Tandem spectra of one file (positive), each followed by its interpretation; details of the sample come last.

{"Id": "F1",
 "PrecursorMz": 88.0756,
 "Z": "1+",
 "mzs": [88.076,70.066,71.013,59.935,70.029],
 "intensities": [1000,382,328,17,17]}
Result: Likely formula C4H9NO ([M+H]+, ion C4H10NO+). RT = 1039 s Collision energy 53.
Fragment ions: 70.066 C4H8N+ (H2O lost); 88.076 C4H10NO+ (precursor)
Ranked candidates for C4H9NO [M+H]+: 2-(1-Aziridinyl)ethanol, OCCN1CC1: 17%; pyrrolidin-3-ol, OC1CCNC1: 6%; Morpholine, C1COCCN1: 6%; 3-aminobutan-2-one, CC(=O)C(C)N: 4%; none of these: 67%

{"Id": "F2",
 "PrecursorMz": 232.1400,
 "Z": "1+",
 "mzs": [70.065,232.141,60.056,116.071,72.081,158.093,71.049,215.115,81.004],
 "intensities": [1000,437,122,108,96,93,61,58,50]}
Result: Likely formula C8H17N5O3 ([M+H]+, ion C8H18N5O3+). Class: Carboxylic acids and derivatives. RT = 1086 s Collision energy 53.
Fragment ions: 70.065 C4H8N+; 71.049 C4H7O+; 72.081 C4H10N+; 116.071 C5H10NO2+; 158.093 C6H12N3O2+ (C2H6N2O lost); 215.115 C8H15N4O3+ (NH3 lost); 232.141 C8H18N5O3+ (precursor)

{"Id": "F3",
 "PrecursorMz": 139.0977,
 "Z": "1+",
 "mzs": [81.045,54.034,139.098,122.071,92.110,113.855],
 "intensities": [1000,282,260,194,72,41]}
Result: The ion is C6H11N4+. Class: Diazines. RT = 1089 s Collision energy 53.
Fragment ions: 54.034 C3H4N+ (C3H7N3 lost); 81.045 C4H5N2+ (C2H6N2 lost); 122.071 C6H8N3+ (NH3 lost); 139.098 C6H11N4+ (precursor)

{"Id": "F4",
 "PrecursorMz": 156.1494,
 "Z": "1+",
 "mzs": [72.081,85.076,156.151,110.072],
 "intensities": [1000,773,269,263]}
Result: Likely formula C8H17N3 ([M+H]+, ion C8H18N3+). RT = 1119 s Collision energy 53.
Fragment ions: 72.081 C4H10N+ (C4H8N2 lost); 85.076 C4H9N2+ (C4H9N lost); 156.151 C8H18N3+ (precursor)

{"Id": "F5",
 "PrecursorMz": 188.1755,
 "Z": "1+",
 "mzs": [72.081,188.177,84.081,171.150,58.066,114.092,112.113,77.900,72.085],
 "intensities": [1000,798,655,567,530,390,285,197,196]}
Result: N8-Acetylspermidine, C9H21N3O, [M+H]+, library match (level 2). SMILES CC(O)=NCCCCNCCCN. Compound class: Organic acids and derivatives > Carboximidic acids and derivatives. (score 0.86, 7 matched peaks). RT = 1179 s Collision energy 53.
Fragment ions: 58.066 C3H8N+; 72.081 C4H10N+; 84.081 C5H10N+; 112.113 C7H14N+ (C2H8N2O lost); 114.092 C6H12NO+ from *CCCCN=C(C)O; 171.150 C9H19N2O+ (NH3 lost); 188.177 C9H22N3O+ (precursor)

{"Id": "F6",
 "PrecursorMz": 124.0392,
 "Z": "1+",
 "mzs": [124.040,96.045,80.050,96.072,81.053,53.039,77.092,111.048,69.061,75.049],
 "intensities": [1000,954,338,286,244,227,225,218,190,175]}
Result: Likely formula C6H5NO2 ([M+H]+, ion C6H6NO2+). RT = 1129 s Collision energy 53.
Fragment ions: 53.039 C4H5+ (C2HNO2 lost); 80.050 C5H6N+ (CO2 lost); 96.045 C5H6NO+ (CO lost); 124.040 C6H6NO2+ (precursor)
Ranked candidates for C6H5NO2 [M+H]+: nicotinic acid, O=C(O)c1cccnc1: 49%; Isonicotinic acid, O=C(O)c1ccncc1: 18%; none of these: 33%

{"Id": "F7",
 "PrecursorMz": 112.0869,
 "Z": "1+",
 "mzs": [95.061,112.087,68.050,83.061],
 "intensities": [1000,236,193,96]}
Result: Putatively Histamine (C5H9N3, [M+H]+): NCCc1c[nH]cn1. (Organic nitrogen compounds > Organonitrogen compounds). RT = 1182 s Collision energy 53.
Fragment ions: 68.050 C4H6N+ (CH4N2 lost); 83.061 C4H7N2+ (CH3N lost); 95.061 C5H7N2+ (NH3 lost); 112.087 C5H10N3+ (precursor)

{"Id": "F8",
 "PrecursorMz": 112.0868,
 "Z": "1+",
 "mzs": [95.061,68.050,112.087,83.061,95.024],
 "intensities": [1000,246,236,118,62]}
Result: C5H9N3, seen as [M+H]+; assigned to Histamine, NCCc1c[nH]cn1. Class: Organonitrogen compounds. RT = 1205 s Collision energy 53.
Fragment ions: 68.050 C4H6N+ (CH4N2 lost); 83.061 C4H7N2+ (CH3N lost); 95.061 C5H7N2+ (NH3 lost); 112.087 C5H10N3+ (precursor)
Ranked candidates for C5H9N3 [M+H]+: Histamine, NCCc1c[nH]cn1: 96%; none of these: 4%

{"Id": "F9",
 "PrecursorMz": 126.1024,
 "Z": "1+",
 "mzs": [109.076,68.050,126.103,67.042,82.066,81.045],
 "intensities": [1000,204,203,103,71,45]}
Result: Likely formula C6H11N3 ([M+H]+, ion C6H12N3+). Class: Organonitrogen compounds. RT = 1126 s Collision energy 53.
Fragment ions: 68.050 C4H6N+ (C2H6N2 lost); 81.045 C4H5N2+ (C2H7N lost); 82.066 C5H8N+ (CH4N2 lost); 109.076 C6H9N2+ (NH3 lost); 126.103 C6H12N3+ (precursor)

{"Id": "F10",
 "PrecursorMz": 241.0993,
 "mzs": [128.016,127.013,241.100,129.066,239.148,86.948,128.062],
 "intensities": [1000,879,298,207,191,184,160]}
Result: Unknown. RT = 1149 s Collision energy 53.

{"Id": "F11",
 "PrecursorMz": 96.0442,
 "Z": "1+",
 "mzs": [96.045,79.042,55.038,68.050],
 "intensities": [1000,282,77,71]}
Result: The ion is C5H6NO+. May be an in-source fragment. RT = 1109 s Collision energy 53.
Fragment ions: 68.050 C4H6N+ (CO lost); 79.042 C5H5N+•; 96.045 C5H6NO+ (precursor)

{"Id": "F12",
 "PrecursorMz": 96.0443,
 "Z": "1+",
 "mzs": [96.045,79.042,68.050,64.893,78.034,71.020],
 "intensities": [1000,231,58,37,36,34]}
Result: The ion is C5H6NO+. RT = 1166 s Collision energy 53.
Fragment ions: 68.050 C4H6N+ (CO lost); 78.034 C5H4N+ (H2O lost); 79.042 C5H5N+•; 96.045 C5H6NO+ (precursor)
Ranked candidates for C5H5NO [M+H]+: Pyridine-N-oxide, [O-][n+]1ccccc1: 33%; 3-hydroxypyridine, Oc1cccnc1: 8%; [O-]C1C=CC=[N+]=C1: 7%; none of these: 52%

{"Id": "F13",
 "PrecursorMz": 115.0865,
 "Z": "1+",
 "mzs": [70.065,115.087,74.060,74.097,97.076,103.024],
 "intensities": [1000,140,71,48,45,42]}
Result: Likely formula C5H10N2O ([M+H]+, ion C5H11N2O+). RT = 1056 s Collision energy 53.
Fragment ions: 70.065 C4H8N+ (CH3NO lost); 74.060 C3H8NO+ (C2H3N lost); 97.076 C5H9N2+ (H2O lost); 115.087 C5H11N2O+ (precursor)
Ranked candidates: prolinamide, NC(=O)C1CCCN1 as [M+H]+: 21%; Ornithine, NCCCC(N)C(=O)O as [M+H-H2O]+: 11%; 3-aminopiperidin-2-one, NC1CCCNC1=O as [M+H]+: 9%; none of these: 59%

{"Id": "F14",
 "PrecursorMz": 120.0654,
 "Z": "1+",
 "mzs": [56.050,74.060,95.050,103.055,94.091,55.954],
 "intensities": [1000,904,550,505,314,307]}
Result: Likely formula C4H9NO3 ([M+H]+, ion C4H10NO3+). Class: Carboxylic acids and derivatives. RT = 1129 s Collision energy 53.
Fragment ions: 56.050 C3H6N+ (CH2O2 + H2O lost); 74.060 C3H8NO+ (CH2O2 lost)
Ranked candidates for C4H9NO3 [M+H]+: threonine, CC(O)C(N)C(=O)O: 13%; O=C(O)CNCCO: 13%; Homoserine, NC(CCO)C(=O)O: 6%; none of these: 68%

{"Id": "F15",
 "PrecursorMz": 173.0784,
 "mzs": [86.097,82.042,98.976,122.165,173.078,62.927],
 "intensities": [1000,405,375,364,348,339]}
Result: No annotation. RT = 1069 s Collision energy 53.

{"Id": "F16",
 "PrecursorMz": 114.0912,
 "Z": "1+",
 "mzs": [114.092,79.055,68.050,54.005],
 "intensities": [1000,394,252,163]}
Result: The ion is C6H12NO+. RT = 1079 s Collision energy 53.
Fragment ions: 68.050 C4H6N+ (C2H6O lost); 79.055 C6H7+ (H2O + NH3 lost); 114.092 C6H12NO+ (precursor)
Ranked candidates for C6H11NO [M+H]+: 8-oxa-3-azabicyclo[3.2.1]octane, C1CC2CNCC1O2: 8%; 2-(2,5-dihydro-1H-pyrrol-2-yl)ethanol, OCCC1C=CCN1: 6%; 4-aminobicyclo[2.2.0]hexan-2-ol, NC12CCC1C(O)C2: 6%; none of these: 80%

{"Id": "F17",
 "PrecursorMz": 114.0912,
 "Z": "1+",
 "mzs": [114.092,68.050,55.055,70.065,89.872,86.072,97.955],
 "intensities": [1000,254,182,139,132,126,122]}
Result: The ion is C6H12NO+. RT = 1056 s Collision energy 53.
Fragment ions: 55.055 C4H7+ (C2H5NO lost); 68.050 C4H6N+ (C2H6O lost); 70.065 C4H8N+ (C2H4O lost); 114.092 C6H12NO+ (precursor)
Ranked candidates for C6H11NO [M+H]+: N-(1-methoxybut-1-en-2-yl)methanimine, C=NC(=COC)CC: 6%; 2-ethoxycyclobutan-1-imine, CCOC1CCC1=N: 4%; none of these: 90%

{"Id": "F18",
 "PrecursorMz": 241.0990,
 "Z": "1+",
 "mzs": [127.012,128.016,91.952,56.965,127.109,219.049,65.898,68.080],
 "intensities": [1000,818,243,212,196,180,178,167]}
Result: Not annotated. RT = 1199 s Collision energy 53.

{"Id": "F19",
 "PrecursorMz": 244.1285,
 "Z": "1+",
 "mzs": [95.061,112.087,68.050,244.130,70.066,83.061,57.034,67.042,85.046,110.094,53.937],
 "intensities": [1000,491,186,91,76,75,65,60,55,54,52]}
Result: Likely formula C10H17N3O4 ([M+H]+, ion C10H18N3O4+). RT = 1039 s Collision energy 53.
Fragment ions: 57.034 C3H5O+; 68.050 C4H6N+; 70.066 C4H8N+; 83.061 C4H7N2+; 95.061 C5H7N2+; 112.087 C5H10N3+; 244.130 C10H18N3O4+ (precursor)

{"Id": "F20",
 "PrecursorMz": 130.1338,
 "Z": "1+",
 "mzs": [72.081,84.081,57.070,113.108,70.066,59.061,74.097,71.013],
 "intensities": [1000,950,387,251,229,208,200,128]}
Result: Likely formula C6H15N3 ([M+H]+, ion C6H16N3+). Class: Organonitrogen compounds. RT = 1119 s Collision energy 53.
Fragment ions: 57.070 C4H9+ (C2H7N3 lost); 59.061 C2H7N2+ (C4H9N lost); 70.066 C4H8N+ (C2H8N2 lost); 72.081 C4H10N+ (C2H6N2 lost); 74.097 C4H12N+ (C2H4N2 lost); 84.081 C5H10N+ (CH6N2 lost); 113.108 C6H13N2+ (NH3 lost)
Ranked candidates for C6H15N3 [M+H]+: N=CCNCCCCN (in silico): 20%; none of these: 80%

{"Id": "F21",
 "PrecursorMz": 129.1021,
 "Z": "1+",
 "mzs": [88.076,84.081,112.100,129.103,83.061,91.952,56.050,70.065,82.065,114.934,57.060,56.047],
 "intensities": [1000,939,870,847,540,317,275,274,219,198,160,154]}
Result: The ion is C6H13N2O+. RT = 1052 s Collision energy 53.
Fragment ions: 56.050 C3H6N+ (C3H7NO lost); 70.065 C4H8N+ (C2H5NO lost); 82.065 C5H8N+ (CH5NO lost); 83.061 C4H7N2+ (C2H6O lost); 84.081 C5H10N+ (CH3NO lost); 88.076 C4H10NO+ (C2H3N lost); 129.103 C6H13N2O+ (precursor)

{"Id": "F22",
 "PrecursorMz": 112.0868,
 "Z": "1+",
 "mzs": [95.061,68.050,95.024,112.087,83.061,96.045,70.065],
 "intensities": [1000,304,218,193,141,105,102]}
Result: The ion is C5H10N3+. Class: Organonitrogen compounds. RT = 1229 s Collision energy 53.
Fragment ions: 68.050 C4H6N+ (CH4N2 lost); 70.065 C4H8N+ (CH2N2 lost); 83.061 C4H7N2+ (CH3N lost); 95.061 C5H7N2+ (NH3 lost); 112.087 C5H10N3+ (precursor)

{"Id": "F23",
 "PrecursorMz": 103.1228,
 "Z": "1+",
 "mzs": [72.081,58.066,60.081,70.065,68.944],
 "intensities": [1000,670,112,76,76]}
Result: Likely formula C5H14N2 ([M+H]+, ion C5H15N2+). Class: Organonitrogen compounds. RT = 1216 s Collision energy 53.
Fragment ions: 58.066 C3H8N+ (C2H7N lost); 60.081 C3H10N+ (C2H5N lost); 72.081 C4H10N+ (CH5N lost)

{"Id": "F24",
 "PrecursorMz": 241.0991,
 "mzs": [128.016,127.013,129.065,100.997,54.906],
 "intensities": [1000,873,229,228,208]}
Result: Unknown. RT = 1173 s Collision energy 53.

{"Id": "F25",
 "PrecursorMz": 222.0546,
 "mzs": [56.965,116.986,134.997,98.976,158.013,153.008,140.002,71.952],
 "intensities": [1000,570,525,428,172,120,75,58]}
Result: Unknown. RT = 1203 s Collision energy 53.

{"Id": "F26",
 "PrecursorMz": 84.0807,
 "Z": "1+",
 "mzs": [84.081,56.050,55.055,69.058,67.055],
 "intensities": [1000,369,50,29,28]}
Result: The ion is C5H10N+. RT = 1042 s Collision energy 53.
Fragment ions: 55.055 C4H7+ (CH3N lost); 56.050 C3H6N+ (C2H4 lost); 67.055 C5H7+ (NH3 lost); 84.081 C5H10N+ (precursor)
Ranked candidates: Prolinol, OCC1CCCN1 as [M+H-H2O]+: 14%; piperidin-3-ol, OC1CCCNC1 as [M+H-H2O]+: 10%; Tetrahydropyridine, C1=CNCCC1 as [M+H]+: 5%; none of these: 71%

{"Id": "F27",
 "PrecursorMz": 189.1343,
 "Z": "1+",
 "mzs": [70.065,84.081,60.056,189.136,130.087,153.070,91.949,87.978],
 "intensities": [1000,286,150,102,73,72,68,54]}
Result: Likely formula C7H16N4O2 ([M+H]+, ion C7H17N4O2+). Class: Carboxylic acids and derivatives. RT = 1076 s Collision energy 53.
Fragment ions: 70.065 C4H8N+; 84.081 C5H10N+; 130.087 C6H12NO2+ (CH5N3 lost); 189.136 C7H17N4O2+ (precursor)
Ranked candidates for C7H16N4O2 [M+H]+: Arginine methyl ester, COC(=O)C(N)CCCN=C(N)N: 22%; none of these: 78%

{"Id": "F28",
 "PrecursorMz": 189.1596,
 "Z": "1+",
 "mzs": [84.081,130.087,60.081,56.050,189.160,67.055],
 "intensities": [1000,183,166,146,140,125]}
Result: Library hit: Nepsilon,nepsilon,nepsilon-trimethyllysine; C9H20N2O2; [M+H]+; C(CCCC(N)C(=O)[O-])[N+](C)(C)C. Compound class: Organic acids and derivatives / Carboxylic acids and derivatives. RT = 1049 s Collision energy 53.
Fragment ions: 56.050 C3H6N+; 60.081 C3H10N+ protonated trimethylamine; 67.055 C5H7+; 84.081 C5H10N+; 130.087 C6H12NO2+ (C3H9N lost); 189.160 C9H21N2O2+ (precursor)

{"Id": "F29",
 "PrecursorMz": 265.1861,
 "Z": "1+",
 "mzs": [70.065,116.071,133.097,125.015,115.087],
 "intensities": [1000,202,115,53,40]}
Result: The ion is C10H25N4O4+. Class: Carboxylic acids and derivatives. RT = 1033 s Collision energy 53.
Fragment ions: 70.065 C4H8N+; 115.087 C5H11N2O+; 116.071 C5H10NO2+; 133.097 C5H13N2O2+
Ranked candidates for C5H12N2O2 [2M+H]+: Ornithine, NCCCC(N)C(=O)O: 30%; none of these: 70%

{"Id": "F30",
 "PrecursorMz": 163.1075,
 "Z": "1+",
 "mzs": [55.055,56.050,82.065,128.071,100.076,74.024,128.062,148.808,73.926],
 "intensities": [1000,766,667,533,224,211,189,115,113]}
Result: [M+H]+ of 5-hydroxylysine (C6H14N2O3); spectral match. NCC(O)CCC(N)C(=O)O. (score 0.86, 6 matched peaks). RT = 1063 s Collision energy 53.
Fragment ions: 55.055 C4H7+; 56.050 C3H6N+; 74.024 C2H4NO2+ (C4H11NO lost); 82.065 C5H8N+ (CH7NO3 lost); 100.076 C5H10NO+ (CH5NO2 lost); 128.071 C6H10NO2+ (H2O + NH3 lost)

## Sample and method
Species: Rattus norvegicus
Instrument: Thermo Q Exactive Orbitrap
Treatment: vehicle (saline)
Time: 3 weeks treatment
Health: control (group housed)
Material: serum
Sample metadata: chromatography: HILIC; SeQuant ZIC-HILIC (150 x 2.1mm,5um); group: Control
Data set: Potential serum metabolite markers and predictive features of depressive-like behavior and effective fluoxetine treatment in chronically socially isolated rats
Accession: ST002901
